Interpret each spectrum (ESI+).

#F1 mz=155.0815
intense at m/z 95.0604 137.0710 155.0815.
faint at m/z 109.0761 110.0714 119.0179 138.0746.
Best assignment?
C7H11N2O2+; most likely C7H10N2O2 as [M+H]+. No structure assigned. Observed at 0.3 min.
Structure candidates for C7H10N2O2 [M+H]+, most likely first: 3-(1-methylimidazol-4-yl)propanoic acid, Cn1cnc(CCC(=O)O)c1 0.10 | not listed 0.90
Assigned peaks: 155.0815 = precursor | 137.0710 = C7H9N2O+ (H2O lost) | 109.0761 = C6H9N2+ (CH2O2 lost) | 95.0604 = C5H7N2+ (C2H4O2 lost)

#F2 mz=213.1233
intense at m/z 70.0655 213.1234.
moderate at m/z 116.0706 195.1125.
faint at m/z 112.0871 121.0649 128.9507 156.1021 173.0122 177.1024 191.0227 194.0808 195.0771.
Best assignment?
C10H17N2O3+; most likely C10H16N2O3 as [M+H]+. No structure assigned. Likely class: Carboxylic acids and derivatives. Observed at 0.4 min.
Structure candidates for C10H16N2O3 [M+H]+, most likely first: Pro-Pro, O=C(O)C1CCCN1C(=O)C1CCCN1 0.20 | not listed 0.80
Assigned peaks: 213.1234 = precursor | 195.1125 = C10H15N2O2+ (H2O lost) | 177.1024 = C10H13N2O+ (2 H2O lost) | 156.1021 = C8H14NO2+ (C2H3NO lost) | 121.0649 = C8H9O+ (C2H8N2O2 lost) | 116.0706 = C5H10NO2+ (C5H7NO lost) | 70.0655 = C4H8N+

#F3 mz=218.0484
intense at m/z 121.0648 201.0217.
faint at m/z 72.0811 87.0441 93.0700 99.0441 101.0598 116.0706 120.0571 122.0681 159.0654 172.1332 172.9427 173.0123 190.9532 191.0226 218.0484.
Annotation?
Ion formula C8H12NO4S+; adduct and structure open. Observed at 0.4 min.
Assigned peaks: 218.0484 = precursor | 201.0217 = C8H9O4S+ (NH3 lost) | 121.0648 = C8H9O+ (H3NO3S lost) | 116.0706 = C5H10NO2+ | 99.0441 = C5H7O2+ | 87.0441 = C4H7O2+ | 72.0811 = C4H10N+

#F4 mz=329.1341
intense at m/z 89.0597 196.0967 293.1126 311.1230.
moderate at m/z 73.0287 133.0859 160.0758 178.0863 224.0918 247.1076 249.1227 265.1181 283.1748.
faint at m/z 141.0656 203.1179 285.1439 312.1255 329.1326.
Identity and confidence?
C14H21N2O7+; most likely C14H20N2O7 as [M+H]+. No structure assigned. Observed at 0.5 min.
Assigned peaks: 329.1326 = precursor | 311.1230 = C14H19N2O6+ (H2O lost) | 293.1126 = C14H17N2O5+ (2 H2O lost) | 285.1439 = C13H21N2O5+ (CO2 lost) | 265.1181 = C13H17N2O4+ (CH2O2 + H2O lost) | 249.1227 = C13H17N2O3+ (CH4O4 lost) | 247.1076 = C13H15N2O3+ (CH6O4 lost) | 224.0918 = C11H14NO4+ | 203.1179 = C12H15N2O+ | 196.0967 = C10H14NO3+ | 178.0863 = C10H12NO2+ | 160.0758 = C10H10NO+ | 141.0656 = C6H9N2O2+ | 133.0859 = C6H13O3+ | 89.0597 = C4H9O2+ | 73.0287 = C3H5O2+

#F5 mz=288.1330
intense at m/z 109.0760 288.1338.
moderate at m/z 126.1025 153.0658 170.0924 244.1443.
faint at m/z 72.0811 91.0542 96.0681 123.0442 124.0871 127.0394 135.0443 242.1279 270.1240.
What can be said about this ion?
Ion formula C15H18N3O3+; adduct and structure open. Observed at 0.5 min.
Assigned peaks: 288.1338 = precursor | 244.1443 = C14H18N3O+ (CO2 lost) | 242.1279 = C14H16N3O+ (CH2O2 lost) | 170.0924 = C7H12N3O2+ | 153.0658 = C7H9N2O2+ | 126.1025 = C6H12N3+ | 123.0442 = C7H7O2+ | 109.0760 = C6H9N2+ | 91.0542 = C7H7+

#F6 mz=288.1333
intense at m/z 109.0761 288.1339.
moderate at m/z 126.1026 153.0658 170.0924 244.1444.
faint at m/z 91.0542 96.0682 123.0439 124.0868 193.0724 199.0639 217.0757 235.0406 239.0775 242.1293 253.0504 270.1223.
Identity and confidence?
Ion formula C15H18N3O3+; adduct and structure open. Observed at 0.9 min.
Assigned peaks: 288.1339 = precursor | 244.1444 = C14H18N3O+ (CO2 lost) | 242.1293 = C14H16N3O+ (CH2O2 lost) | 217.0757 = C15H9N2+ (H9NO3 lost) | 170.0924 = C7H12N3O2+ | 153.0658 = C7H9N2O2+ | 126.1026 = C6H12N3+ | 124.0868 = C6H10N3+ | 123.0439 = C7H7O2+ | 109.0761 = C6H9N2+ | 91.0542 = C7H7+

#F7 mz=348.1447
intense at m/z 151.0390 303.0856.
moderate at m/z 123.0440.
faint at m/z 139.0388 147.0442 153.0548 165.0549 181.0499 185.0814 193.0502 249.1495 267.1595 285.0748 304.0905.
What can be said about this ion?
Ion formula C18H22NO6+; adduct and structure open. Likely class: Flavonoids. Observed at 1.3 min.
Assigned peaks: 303.0856 = C16H15O6+ (C2H7N lost) | 285.0748 = C16H13O5+ (C2H9NO lost) | 249.1495 = C15H21O3+ (C3HNO3 lost) | 193.0502 = C10H9O4+ | 185.0814 = C9H13O4+ | 181.0499 = C9H9O4+ | 165.0549 = C9H9O3+ | 153.0548 = C8H9O3+ | 151.0390 = C8H7O3+ | 147.0442 = C9H7O2+ | 139.0388 = C7H7O3+ | 123.0440 = C7H7O2+

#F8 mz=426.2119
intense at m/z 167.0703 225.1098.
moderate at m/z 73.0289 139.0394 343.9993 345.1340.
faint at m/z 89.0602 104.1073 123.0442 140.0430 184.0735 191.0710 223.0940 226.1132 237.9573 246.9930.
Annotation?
C21H32NO8+; most likely C21H28O8 as [M+NH4]+. No structure assigned. Observed at 1.3 min.
Assigned peaks: 345.1340 = C19H21O6+ (C2H11NO2 lost) | 167.0703 = C9H11O3+ | 139.0394 = C7H7O3+ | 123.0442 = C7H7O2+ | 73.0289 = C3H5O2+

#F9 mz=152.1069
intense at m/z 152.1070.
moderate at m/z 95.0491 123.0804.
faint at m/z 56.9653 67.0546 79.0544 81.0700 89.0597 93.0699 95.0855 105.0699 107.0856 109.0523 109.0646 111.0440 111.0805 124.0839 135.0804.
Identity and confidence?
C9H14NO+; most likely C9H13NO as [M+H]+. No structure assigned. Observed at 1.4 min.
Assigned peaks: 152.1070 = precursor | 135.0804 = C9H11O+ (NH3 lost) | 123.0804 = C8H11O+ (CH3N lost) | 111.0805 = C7H11O+ (C2H3N lost) | 109.0646 = C7H9O+ (C2H5N lost) | 109.0523 = C6H7NO+• | 107.0856 = C8H11+ (CH3NO lost) | 105.0699 = C8H9+ (CH5NO lost) | 95.0855 = C7H11+ (C2H3NO lost) | 95.0491 = C6H7O+ (C3H7N lost) | 93.0699 = C7H9+ (C2H5NO lost) | 81.0700 = C6H9+ (C3H5NO lost) | 79.0544 = C6H7+ (C3H7NO lost) | 67.0546 = C5H7+ (C4H7NO lost)

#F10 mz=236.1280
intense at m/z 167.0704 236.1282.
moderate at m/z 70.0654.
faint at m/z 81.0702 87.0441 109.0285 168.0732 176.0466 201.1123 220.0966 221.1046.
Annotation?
Ion formula C13H18NO3+; adduct and structure open. Observed at 1.5 min.
Assigned peaks: 236.1282 = precursor | 220.0966 = C12H14NO3+ (CH4 lost) | 167.0704 = C9H11O3+ (C4H7N lost) | 109.0285 = C6H5O2+ | 87.0441 = C4H7O2+ | 70.0654 = C4H8N+

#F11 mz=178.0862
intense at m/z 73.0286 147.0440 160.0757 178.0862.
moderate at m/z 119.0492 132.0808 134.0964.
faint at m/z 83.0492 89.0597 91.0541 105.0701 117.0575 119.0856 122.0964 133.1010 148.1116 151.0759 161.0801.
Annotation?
Ion formula C10H12NO2+; adduct and structure open. Observed at 1.6 min.
Assigned peaks: 178.0862 = precursor | 160.0757 = C10H10NO+ (H2O lost) | 147.0440 = C9H7O2+ (CH5N lost) | 134.0964 = C9H12N+ (CO2 lost) | 132.0808 = C9H10N+ (CH2O2 lost) | 119.0856 = C9H11+ (CHNO2 lost) | 119.0492 = C8H7O+ (C2H5NO lost) | 105.0701 = C8H9+ (C2H3NO2 lost) | 91.0541 = C7H7+ (C3H5NO2 lost) | 73.0286 = C3H5O2+

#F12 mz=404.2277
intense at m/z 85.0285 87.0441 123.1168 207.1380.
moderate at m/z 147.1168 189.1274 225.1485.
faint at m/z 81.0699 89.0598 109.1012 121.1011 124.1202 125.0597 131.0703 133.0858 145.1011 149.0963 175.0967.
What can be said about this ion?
C19H34NO8+; most likely C19H30O8 as [M+NH4]+. No structure assigned. Observed at 1.7 min.
Structure candidates for C19H30O8 [M+NH4]+, most likely first: CC(=O)C=C(O)C1=C(C)CC(OC2OC(CO)C(O)C(O)C2O)CC1(C)C 0.23 | CC(=O)C=CC12OC1(C)CC(OC1OC(CO)C(O)C(O)C1O)CC2(C)C 0.08 | Sonchuionoside C, CC(=O)C=CC1=C(C)C(O)C(OC2OC(CO)C(O)C(O)C2O)CC1(C)C 0.06 | Citroside A, CC(=O)C=C=C1C(C)(C)CC(O)CC1(C)OC1OC(CO)C(O)C(O)C1O 0.04 | not listed 0.59
Assigned peaks: 225.1485 = C13H21O3+ | 207.1380 = C13H19O2+ | 189.1274 = C13H17O+ | 175.0967 = C8H15O4+ | 149.0963 = C10H13O+ | 147.1168 = C11H15+ | 145.1011 = C11H13+ | 133.0858 = C6H13O3+ | 131.0703 = C6H11O3+ | 125.0597 = C7H9O2+ | 123.1168 = C9H15+ | 121.1011 = C9H13+ | 109.1012 = C8H13+ | 89.0598 = C4H9O2+ | 87.0441 = C4H7O2+ | 85.0285 = C4H5O2+ | 81.0699 = C6H9+

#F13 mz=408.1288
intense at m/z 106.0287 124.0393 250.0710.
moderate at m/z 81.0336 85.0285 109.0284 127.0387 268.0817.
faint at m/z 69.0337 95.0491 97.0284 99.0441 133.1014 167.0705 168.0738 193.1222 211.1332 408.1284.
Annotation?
C19H22NO9+; most likely C19H21NO9 as [M+H]+. No structure assigned. Observed at 1.8 min.
Structure candidates for C19H21NO9 [M+H]+, most likely first: COc1cc(O)ccc1OC1OC(COC(=O)c2cccnc2)C(O)C(O)C1O (in silico) 0.10 | COc1cc(OC2OC(COC(=O)c3cccnc3)C(O)C(O)C2O)ccc1O (in silico) 0.04 | not listed 0.86
Assigned peaks: 408.1284 = precursor | 268.0817 = C12H14NO6+ | 250.0710 = C12H12NO5+ | 193.1222 = C12H17O2+ | 167.0705 = C9H11O3+ | 133.1014 = C10H13+ | 127.0387 = C6H7O3+ | 124.0393 = C6H6NO2+ | 109.0284 = C6H5O2+ | 106.0287 = C6H4NO+ | 99.0441 = C5H7O2+ | 97.0284 = C5H5O2+ | 95.0491 = C6H7O+ | 85.0285 = C4H5O2+ | 81.0336 = C5H5O+ | 69.0337 = C4H5O+

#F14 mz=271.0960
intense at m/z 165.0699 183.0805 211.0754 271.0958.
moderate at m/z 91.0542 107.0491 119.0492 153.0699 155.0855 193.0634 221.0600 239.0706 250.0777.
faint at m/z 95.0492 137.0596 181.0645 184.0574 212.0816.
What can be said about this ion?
Ion formula C16H15O4+; adduct and structure open. Observed at 1.9 min.
Assigned peaks: 271.0958 = precursor | 239.0706 = C15H11O3+ (CH4O lost) | 221.0600 = C15H9O2+ (CH6O2 lost) | 211.0754 = C14H11O2+ (C2H4O2 lost) | 183.0805 = C13H11O+ (C3H4O3 lost) | 181.0645 = C13H9O+ (C3H6O3 lost) | 165.0699 = C13H9+ | 155.0855 = C12H11+ | 153.0699 = C12H9+ | 137.0596 = C8H9O2+ | 119.0492 = C8H7O+ | 107.0491 = C7H7O+ | 95.0492 = C6H7O+ | 91.0542 = C7H7+

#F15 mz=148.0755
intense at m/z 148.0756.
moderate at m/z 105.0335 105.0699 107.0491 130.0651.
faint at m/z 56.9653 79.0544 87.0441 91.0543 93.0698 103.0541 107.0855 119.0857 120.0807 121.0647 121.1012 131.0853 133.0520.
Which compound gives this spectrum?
Ion formula C9H10NO+; adduct and structure open. Observed at 2.4 min.
Assigned peaks: 148.0756 = precursor | 133.0520 = C8H7NO+• | 130.0651 = C9H8N+ (H2O lost) | 121.0647 = C8H9O+ (HCN lost) | 120.0807 = C8H10N+ (CO lost) | 107.0491 = C7H7O+ (C2H3N lost) | 105.0699 = C8H9+ (HNCO lost) | 105.0335 = C7H5O+ (C2H5N lost) | 103.0541 = C8H7+ (CH3NO lost) | 93.0698 = C7H9+ (C2HNO lost) | 91.0543 = C7H7+ (C2H3NO lost) | 79.0544 = C6H7+ (C3H3NO lost)

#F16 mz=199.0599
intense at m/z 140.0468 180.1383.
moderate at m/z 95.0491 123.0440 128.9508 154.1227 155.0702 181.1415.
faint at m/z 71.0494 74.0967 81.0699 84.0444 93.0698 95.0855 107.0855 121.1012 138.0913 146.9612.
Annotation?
C9H11O5+; most likely C9H10O5 as [M+H]+. No structure assigned. Observed at 2.4 min.
Structure candidates for C9H10O5 [M+H]+, most likely first: Syringic acid, COc1cc(C(=O)O)cc(OC)c1O 0.10 | 3-Hydroxy-4,5-dimethoxybenzoic acid, COc1cc(C(=O)O)cc(O)c1OC 0.05 | not listed 0.85
Assigned peaks: 155.0702 = C8H11O3+ (CO2 lost) | 140.0468 = C7H8O3+• | 123.0440 = C7H7O2+ (C2H4O3 lost) | 95.0491 = C6H7O+ | 93.0698 = C7H9+ | 81.0699 = C6H9+ | 71.0494 = C4H7O+

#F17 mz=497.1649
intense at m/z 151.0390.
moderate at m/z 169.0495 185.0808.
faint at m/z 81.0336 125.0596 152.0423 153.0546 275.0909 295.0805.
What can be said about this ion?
Ion formula C23H29O12+; adduct and structure open. Observed at 2.5 min.
Assigned peaks: 295.0805 = C14H15O7+ | 185.0808 = C9H13O4+ | 169.0495 = C8H9O4+ | 153.0546 = C8H9O3+ | 151.0390 = C8H7O3+ | 125.0596 = C7H9O2+

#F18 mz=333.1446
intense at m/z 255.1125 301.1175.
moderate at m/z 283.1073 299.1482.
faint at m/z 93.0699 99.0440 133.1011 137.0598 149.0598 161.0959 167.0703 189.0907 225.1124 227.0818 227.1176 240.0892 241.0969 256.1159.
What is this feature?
C17H21N2O5+; most likely C17H20N2O5 as [M+H]+. No structure assigned. Observed at 2.5 min.
Assigned peaks: 301.1175 = C16H17N2O4+ (CH4O lost) | 283.1073 = C16H15N2O3+ (CH6O2 lost) | 255.1125 = C15H15N2O2+ (C2H6O3 lost) | 241.0969 = C14H13N2O2+ (C3H8O3 lost) | 227.1176 = C14H15N2O+ | 227.0818 = C13H11N2O2+ | 225.1124 = C12H17O4+ | 167.0703 = C9H11O3+ | 161.0959 = C11H13O+ | 149.0598 = C9H9O2+ | 137.0598 = C8H9O2+ | 133.1011 = C10H13+ | 99.0440 = C5H7O2+

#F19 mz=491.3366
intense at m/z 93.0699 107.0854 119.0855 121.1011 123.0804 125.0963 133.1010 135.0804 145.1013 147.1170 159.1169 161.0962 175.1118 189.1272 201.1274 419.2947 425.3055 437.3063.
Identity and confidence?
Ion formula C29H47O6+; adduct and structure open. Observed at 2.6 min.
Assigned peaks: 437.3063 = C29H41O3+ (3 H2O lost) | 425.3055 = C28H41O3+ (CH6O3 lost) | 419.2947 = C29H39O2+ (H8O4 lost) | 201.1274 = C14H17O+ | 189.1272 = C13H17O+ | 175.1118 = C12H15O+ | 161.0962 = C11H13O+ | 159.1169 = C12H15+ | 147.1170 = C11H15+ | 145.1013 = C11H13+ | 135.0804 = C9H11O+ | 133.1010 = C10H13+ | 125.0963 = C8H13O+ | 123.0804 = C8H11O+ | 121.1011 = C9H13+ | 119.0855 = C9H11+ | 107.0854 = C8H11+ | 93.0699 = C7H9+

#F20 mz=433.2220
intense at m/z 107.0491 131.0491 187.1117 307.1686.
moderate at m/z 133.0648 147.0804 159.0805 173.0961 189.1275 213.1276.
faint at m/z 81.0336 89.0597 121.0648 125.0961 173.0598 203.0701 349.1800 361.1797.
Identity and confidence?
Level 3: related to the [M+H]+ ion of 2-[1,7-bis(4-hydroxyphenyl)heptan-3-yloxy]-6-(hydroxymethyl)oxane-3,4,5-triol, OCC1OC(OC(CCCCc2ccc(O)cc2)CCc2ccc(O)cc2)C(O)C(O)C1O, with -CH2O (-30.0106 Da). Ion C24H33O7+, neutral C24H32O7. Treat the relationship as a lead only. Observed at 2.6 min.
Assigned peaks: 349.1800 = C23H25O3+ (CH8O4 lost) | 307.1686 = C21H23O2+ | 213.1276 = C15H17O+ | 203.0701 = C12H11O3+ | 189.1275 = C13H17O+ | 187.1117 = C13H15O+ | 173.0961 = C12H13O+ | 173.0598 = C11H9O2+ | 159.0805 = C11H11O+ | 147.0804 = C10H11O+ | 133.0648 = C9H9O+ | 131.0491 = C9H7O+ | 121.0648 = C8H9O+ | 107.0491 = C7H7O+

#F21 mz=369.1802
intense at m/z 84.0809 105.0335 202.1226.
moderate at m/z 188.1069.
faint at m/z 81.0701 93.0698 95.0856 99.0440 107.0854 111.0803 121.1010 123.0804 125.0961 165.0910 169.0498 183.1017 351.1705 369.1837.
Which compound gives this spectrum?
C21H25N2O4+; most likely C21H24N2O4 as [M+H]+. No structure assigned. Observed at 2.8 min.
Structure candidates for C21H24N2O4 [M+H]+, most likely first: O=C(Cc1ccccc1)NCCCCC(NC(=O)c1ccccc1)C(=O)O (in silico) 0.13 | phenacyl 2-amino-6-benzamidohexanoate, NC(CCCCNC(=O)c1ccccc1)C(=O)OCC(=O)c1ccccc1 0.06 | not listed 0.81
Assigned peaks: 369.1837 = precursor | 351.1705 = C21H23N2O3+ (H2O lost) | 202.1226 = C13H16NO+ | 188.1069 = C12H14NO+ | 125.0961 = C8H13O+ | 107.0854 = C8H11+ | 105.0335 = C7H5O+ | 99.0440 = C5H7O2+ | 95.0856 = C7H11+ | 84.0809 = C5H10N+

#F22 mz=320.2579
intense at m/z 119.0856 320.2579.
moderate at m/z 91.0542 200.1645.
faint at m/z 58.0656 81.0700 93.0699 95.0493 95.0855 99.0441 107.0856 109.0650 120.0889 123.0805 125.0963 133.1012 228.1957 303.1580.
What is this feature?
Ion formula C20H34NO2+; adduct and structure open. Observed at 2.9 min.
Structure candidates for C20H34NO2 [M]+, most likely first: CCc1ccc(C[N+](C)(C)CCCCCCCCC(=O)O)cc1 (in silico) 0.11 | not listed 0.89
Assigned peaks: 320.2579 = precursor | 200.1645 = C11H22NO2+ | 125.0963 = C8H13O+ | 123.0805 = C8H11O+ | 119.0856 = C9H11+ | 109.0650 = C7H9O+ | 99.0441 = C5H7O2+ | 95.0855 = C7H11+ | 95.0493 = C6H7O+ | 93.0699 = C7H9+ | 91.0542 = C7H7+ | 81.0700 = C6H9+ | 58.0656 = C3H8N+

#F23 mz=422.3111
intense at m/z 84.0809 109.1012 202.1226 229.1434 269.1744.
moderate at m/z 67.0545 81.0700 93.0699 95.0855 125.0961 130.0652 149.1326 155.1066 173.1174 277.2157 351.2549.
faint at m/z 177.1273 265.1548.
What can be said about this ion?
Ion formula C21H44NO7+; adduct and structure open. Likely class: Fatty Acyls. Observed at 2.9 min.
Assigned peaks: 277.2157 = C18H29O2+ | 229.1434 = C12H21O4+ | 202.1226 = C13H16NO+ | 177.1273 = C12H17O+ | 173.1174 = C9H17O3+ | 155.1066 = C9H15O2+ | 149.1326 = C11H17+ | 125.0961 = C8H13O+ | 109.1012 = C8H13+ | 95.0855 = C7H11+ | 93.0699 = C7H9+ | 81.0700 = C6H9+ | 67.0545 = C5H7+

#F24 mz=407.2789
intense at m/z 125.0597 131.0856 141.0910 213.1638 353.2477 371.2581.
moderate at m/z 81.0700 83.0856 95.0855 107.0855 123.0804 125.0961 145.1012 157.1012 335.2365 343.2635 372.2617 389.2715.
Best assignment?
Ion formula C24H39O5+; adduct and structure open. Observed at 3.1 min.
Assigned peaks: 371.2581 = C24H35O3+ (2 H2O lost) | 353.2477 = C24H33O2+ (3 H2O lost) | 343.2635 = C23H35O2+ (CH2O2 + H2O lost) | 335.2365 = C24H31O+ (H8O4 lost) | 213.1638 = C16H21+ | 157.1012 = C12H13+ | 145.1012 = C11H13+ | 141.0910 = C8H13O2+ | 131.0856 = C10H11+ | 125.0961 = C8H13O+ | 125.0597 = C7H9O2+ | 123.0804 = C8H11O+ | 107.0855 = C8H11+ | 95.0855 = C7H11+ | 83.0856 = C6H11+ | 81.0700 = C6H9+

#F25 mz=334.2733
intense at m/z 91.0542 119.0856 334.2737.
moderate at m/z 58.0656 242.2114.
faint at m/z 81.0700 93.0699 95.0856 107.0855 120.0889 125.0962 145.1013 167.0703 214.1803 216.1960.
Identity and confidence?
Ion formula C21H36NO2+; adduct and structure open. Observed at 3.1 min.
Assigned peaks: 334.2737 = precursor | 242.2114 = C14H28NO2+ (C7H8 lost) | 214.1803 = C12H24NO2+ | 119.0856 = C9H11+ | 95.0856 = C7H11+ | 91.0542 = C7H7+ | 58.0656 = C3H8N+

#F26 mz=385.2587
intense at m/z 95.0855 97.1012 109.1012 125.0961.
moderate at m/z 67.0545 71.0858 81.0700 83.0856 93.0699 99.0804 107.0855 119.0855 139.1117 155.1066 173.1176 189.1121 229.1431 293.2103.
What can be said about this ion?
Ion formula probably C21H37O6+. Observed at 3.1 min.
Assigned peaks: 293.2103 = C18H29O3+ (C3H8O3 lost) | 229.1431 = C12H21O4+ | 189.1121 = C9H17O4+ | 173.1176 = C9H17O3+ | 155.1066 = C9H15O2+ | 139.1117 = C9H15O+ | 125.0961 = C8H13O+ | 119.0855 = C9H11+ | 109.1012 = C8H13+ | 107.0855 = C8H11+ | 99.0804 = C6H11O+ | 97.1012 = C7H13+ | 95.0855 = C7H11+ | 93.0699 = C7H9+ | 83.0856 = C6H11+ | 81.0700 = C6H9+ | 71.0858 = C5H11+ | 67.0545 = C5H7+

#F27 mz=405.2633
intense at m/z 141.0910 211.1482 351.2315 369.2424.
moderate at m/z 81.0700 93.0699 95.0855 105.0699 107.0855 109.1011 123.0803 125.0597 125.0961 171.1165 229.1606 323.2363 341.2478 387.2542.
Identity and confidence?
Ion formula C24H37O5+; adduct and structure open. Likely class: Steroids and steroid derivatives. Observed at 3.2 min.
Assigned peaks: 387.2542 = C24H35O4+ (H2O lost) | 369.2424 = C24H33O3+ (2 H2O lost) | 351.2315 = C24H31O2+ (3 H2O lost) | 341.2478 = C23H33O2+ (CH2O2 + H2O lost) | 323.2363 = C23H31O+ (CH6O4 lost) | 211.1482 = C16H19+ | 171.1165 = C13H15+ | 141.0910 = C8H13O2+ | 125.0961 = C8H13O+ | 125.0597 = C7H9O2+ | 123.0803 = C8H11O+ | 109.1011 = C8H13+ | 107.0855 = C8H11+ | 105.0699 = C8H9+ | 95.0855 = C7H11+ | 93.0699 = C7H9+ | 81.0700 = C6H9+

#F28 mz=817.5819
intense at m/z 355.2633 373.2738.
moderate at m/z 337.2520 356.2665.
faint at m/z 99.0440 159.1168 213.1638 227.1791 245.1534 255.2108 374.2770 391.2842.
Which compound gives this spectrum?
Ion formula C48H81O10+; adduct and structure open. Observed at 3.4 min.
Structure candidates for C24H40O5 [2M+H]+, most likely first: Muricholic acid, CC(CCC(=O)O)C1CCC2C3C(O)C(O)C4CC(O)CCC4(C)C3CCC12C 0.30 | not listed 0.70
Assigned peaks: 373.2738 = C24H37O3+ | 355.2633 = C24H35O2+ | 337.2520 = C24H33O+ | 255.2108 = C19H27+ | 213.1638 = C16H21+

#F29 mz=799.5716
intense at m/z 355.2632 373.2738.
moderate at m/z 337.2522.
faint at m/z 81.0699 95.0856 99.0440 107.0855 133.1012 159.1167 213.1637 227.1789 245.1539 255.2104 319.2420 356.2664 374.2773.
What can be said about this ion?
Ion formula C48H79O9+; adduct and structure open. Another ion of the same compound would help confirm this. Observed at 3.4 min.
Assigned peaks: 373.2738 = C24H37O3+ | 355.2632 = C24H35O2+ | 337.2522 = C24H33O+ | 255.2104 = C19H27+ | 213.1637 = C16H21+ | 99.0440 = C5H7O2+

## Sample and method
Source given for the study: environmental samples
Mass spectrometer: Q Exactive
Study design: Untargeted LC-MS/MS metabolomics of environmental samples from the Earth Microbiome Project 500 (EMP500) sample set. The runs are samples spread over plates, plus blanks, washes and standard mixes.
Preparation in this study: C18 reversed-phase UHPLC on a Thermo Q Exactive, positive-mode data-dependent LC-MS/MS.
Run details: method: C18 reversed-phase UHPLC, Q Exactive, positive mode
Study: EMP 500 Metabolomics
